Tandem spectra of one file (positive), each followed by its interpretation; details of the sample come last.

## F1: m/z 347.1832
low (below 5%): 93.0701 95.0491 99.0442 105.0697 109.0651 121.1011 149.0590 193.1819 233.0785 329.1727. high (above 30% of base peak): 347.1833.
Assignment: Ion formula C18H28NaO5+; adduct and structure open. Another ion of the same compound would help confirm this. tR 237 s.
Peaks: 347.1833 C18H28NaO5+ precursor; 329.1727 C18H26NaO4+; 233.0785 C11H14NaO4+; 149.0590 C9H9O2+; 121.1011 C9H13+; 109.0651 C7H9O+; 105.0697 C8H9+; 99.0442 C5H7O2+; 95.0491 C6H7O+; 93.0701 C7H9+

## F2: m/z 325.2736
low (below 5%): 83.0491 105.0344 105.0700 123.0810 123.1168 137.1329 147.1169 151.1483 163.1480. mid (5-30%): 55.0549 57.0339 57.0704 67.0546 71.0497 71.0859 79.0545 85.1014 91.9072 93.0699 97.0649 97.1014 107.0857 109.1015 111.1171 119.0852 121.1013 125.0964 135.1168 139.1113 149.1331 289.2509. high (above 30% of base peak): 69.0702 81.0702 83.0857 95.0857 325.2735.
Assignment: Ion formula C20H37O3+; adduct and structure open. Class: Glycerolipids. tR 305 s.
Peaks: 325.2735 C20H37O3+ precursor; 163.1480 C12H19+; 151.1483 C11H19+; 149.1331 C11H17+; 147.1169 C11H15+; 139.1113 C9H15O+; 137.1329 C10H17+; 135.1168 C10H15+; 125.0964 C8H13O+; 123.1168 C9H15+; 123.0810 C8H11O+; 121.1013 C9H13+; 119.0852 C9H11+; 111.1171 C8H15+; 109.1015 C8H13+; 107.0857 C8H11+; 105.0700 C8H9+; 105.0344 C7H5O+; 97.1014 C7H13+; 97.0649 C6H9O+; 95.0857 C7H11+; 93.0699 C7H9+; 85.1014 C6H13+; 83.0857 C6H11+; 83.0491 C5H7O+; 81.0702 C6H9+; 79.0545 C6H7+; 71.0859 C5H11+; 71.0497 C4H7O+; 69.0702 C5H9+; 67.0546 C5H7+; 57.0704 C4H9+; 57.0339 C3H5O+; 55.0549 C4H7+

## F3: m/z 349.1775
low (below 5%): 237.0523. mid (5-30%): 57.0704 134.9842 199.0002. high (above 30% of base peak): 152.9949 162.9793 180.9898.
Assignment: Ion formula C16H30O6P+; adduct and structure open. Another ion of the same compound would help confirm this. tR 358 s.
Peaks: 180.9898 C4H6O6P+; 162.9793 C4H4O5P+; 152.9949 C3H6O5P+; 134.9842 C3H4O4P+; 57.0704 C4H9+

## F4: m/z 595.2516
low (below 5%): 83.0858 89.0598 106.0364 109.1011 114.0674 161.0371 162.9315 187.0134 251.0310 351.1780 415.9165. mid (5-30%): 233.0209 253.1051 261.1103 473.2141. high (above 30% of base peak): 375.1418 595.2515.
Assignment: Likely formula C31H40O10 ([M+Na]+, ion C31H40NaO10+). tR 360 s.
Peaks: 595.2515 C31H40NaO10+ precursor; 473.2141 C24H34NaO8+; 375.1418 C18H24NaO7+; 351.1780 C17H28NaO6+; 261.1103 C13H18NaO4+; 253.1051 C11H18NaO5+; 251.0310 C13H8NaO4+; 109.1011 C8H13+; 89.0598 C4H9O2+; 83.0858 C6H11+

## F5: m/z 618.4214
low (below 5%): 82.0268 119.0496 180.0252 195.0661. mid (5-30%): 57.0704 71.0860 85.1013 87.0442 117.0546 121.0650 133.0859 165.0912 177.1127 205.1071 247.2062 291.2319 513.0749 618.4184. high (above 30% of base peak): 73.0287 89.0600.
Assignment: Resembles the [M+NH4]+ spectrum of Nonoxynol-9 (CCCCCCCCCc1ccc(OCCOCCOCCOCCOCCOCCOCCOCCOCCO)cc1, m/z 634.4525); the precursor differs by -CH4. Ion C32H60NO10+, neutral C32H56O10. The formula is firmer than the structure. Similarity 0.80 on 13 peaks. tR 364 s.
Peaks: 618.4184 C32H60NO10+ precursor; 291.2319 C19H31O2+; 247.2062 C17H27O+; 205.1071 C9H17O5+; 177.1127 C8H17O4+; 165.0912 C10H13O2+; 133.0859 C6H13O3+; 121.0650 C8H9O+; 119.0496 C8H7O+; 117.0546 C5H9O3+; 89.0600 C4H9O2+; 87.0442 C4H7O2+; 85.1013 C6H13+; 73.0287 C3H5O2+; 71.0860 C5H11+; 57.0704 C4H9+

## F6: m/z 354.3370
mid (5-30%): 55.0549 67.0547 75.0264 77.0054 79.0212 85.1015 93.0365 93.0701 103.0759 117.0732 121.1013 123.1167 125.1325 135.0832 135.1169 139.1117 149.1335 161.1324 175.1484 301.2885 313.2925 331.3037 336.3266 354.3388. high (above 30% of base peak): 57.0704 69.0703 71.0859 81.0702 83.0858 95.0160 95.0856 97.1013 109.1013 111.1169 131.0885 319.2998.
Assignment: Ion formula C22H44NO2+; adduct and structure open. tR 392 s.
Peaks: 354.3388 C22H44NO2+ precursor; 336.3266 C22H42NO+; 319.2998 C22H39O+; 301.2885 C22H37+; 175.1484 C13H19+; 161.1324 C12H17+; 149.1335 C11H17+; 139.1117 C9H15O+; 135.1169 C10H15+; 125.1325 C9H17+; 123.1167 C9H15+; 121.1013 C9H13+; 111.1169 C8H15+; 109.1013 C8H13+; 103.0759 C5H11O2+; 97.1013 C7H13+; 95.0856 C7H11+; 93.0701 C7H9+; 85.1015 C6H13+; 83.0858 C6H11+; 81.0702 C6H9+; 71.0859 C5H11+; 69.0703 C5H9+; 67.0547 C5H7+; 57.0704 C4H9+; 55.0549 C4H7+

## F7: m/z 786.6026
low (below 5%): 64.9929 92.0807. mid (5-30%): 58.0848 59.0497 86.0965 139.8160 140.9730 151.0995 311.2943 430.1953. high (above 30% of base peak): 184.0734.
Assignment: Fragments are those of a phosphatidylcholine. Mass fits PC 36:2, C44H84NO8P, as [M+H]+. tR 421 s.
Peaks: 311.2943 C20H39O2+; 184.0734 C5H15NO4P+; 86.0965 C5H12N+; 59.0497 C3H7O+

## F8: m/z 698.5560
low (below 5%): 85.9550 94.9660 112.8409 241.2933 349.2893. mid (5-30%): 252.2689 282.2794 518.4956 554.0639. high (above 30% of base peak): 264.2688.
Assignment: Lipid: HexCer 18:1;O2/16:1 (C40H75NO8, [M+H]+). Double-bond positions are not determined. tR 461 s.
Peaks: 349.2893 C26H37+; 282.2794 C18H36NO+; 264.2688 C18H34N+; 252.2689 C17H34N+

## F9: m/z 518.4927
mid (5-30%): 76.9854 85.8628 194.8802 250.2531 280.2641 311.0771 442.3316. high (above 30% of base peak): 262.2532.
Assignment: Likely formula C34H65NO3 ([M+H-H2O]+, ion C34H64NO2+). Class: Sphingolipids. tR 480 s.
Peaks: 280.2641 C18H34NO+; 262.2532 C18H32N+; 250.2531 C17H32N+

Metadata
Organism: Homo sapiens
MS platform: Q Exactive
Study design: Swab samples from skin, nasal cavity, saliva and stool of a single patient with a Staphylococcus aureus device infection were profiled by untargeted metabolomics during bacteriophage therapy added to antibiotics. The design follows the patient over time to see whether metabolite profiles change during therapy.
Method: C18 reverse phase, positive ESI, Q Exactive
Clinical group: Staphylococcus aureus device infection
Treatment: bacteriophage therapy with antibiotics
Material: saliva swab
Extract: methanol-water (4:1)
Time: day 31
Study: Bacteriophage
